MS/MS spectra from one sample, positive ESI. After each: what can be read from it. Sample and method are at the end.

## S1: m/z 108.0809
41.0384 20 C3H5+ loss of C4H5N
42.0338 8 C2H4N+ loss of C5H6
63.0001 7
65.0376 17 C5H5+ loss of C2H5N
66.0438 1
67.0544 25 C5H7+ loss of C2H3N
79.0544 6 C6H7+ loss of CH3N
81.0551 1
91.0521 2
92.0499 15 C6H6N+ loss of CH4
93.0577 7 C6H7N+•
108.0807 100 precursor
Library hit: 2,6-Dimethylpyridine; C7H9N; [M+H]+; Cc1cccc(C)n1. Belongs to Organoheterocyclic compounds / Pyridines and derivatives. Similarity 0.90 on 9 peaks.

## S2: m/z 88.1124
41.0386 46 C3H5+ loss of C2H9N
43.0543 41 C3H7+ loss of C2H7N
44.0496 10 C2H6N+ loss of C3H8
46.0656 100 C2H8N+ loss of C3H6
55.9337 4
55.9576 7
58.0654 4 C3H8N+ loss of C2H6
60.0810 13 C3H10N+ loss of C2H4
88.1119 12 precursor
Ion formula probably C5H14N+. Class: Organonitrogen compounds.

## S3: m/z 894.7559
57.0695 9 C4H9+
67.0525 5
85.1010 11 C6H13+
109.1005 6 C8H13+
119.0869 10
163.1455 7
177.1622 5
192.1391 6
201.1615 12
203.1795 22 C15H23+
225.1619 6
261.2201 8 C18H29O+
269.2257 9 C20H29+
285.2192 11
285.2447 7
287.2357 15 C20H31O+
311.2325 18
313.2733 12 C19H37O3+
338.2662 6
547.4682 9
549.4858 85 C35H65O4+
550.4888 12
573.4864 40 C37H65O4+
574.4860 6
575.5021 24 C37H67O4+
595.4713 19 C39H63O4+
599.5026 37 C39H67O4+
601.5239 6
621.4877 20 C41H65O4+
623.5038 6 C41H67O4+
649.5215 7
826.6892 6 C52H92NO6+ loss of C5H8
859.7246 5
877.7259 24 C57H97O6+ loss of NH3
878.7341 7
894.7498 100 precursor
Lipid: TG 54:7 (C57H96O6, [M+NH4]+).

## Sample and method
Organism: Homo sapiens
Instrument: 6545 Q-TOF LC/MS
Sample: dose: 25 uL injection
Project: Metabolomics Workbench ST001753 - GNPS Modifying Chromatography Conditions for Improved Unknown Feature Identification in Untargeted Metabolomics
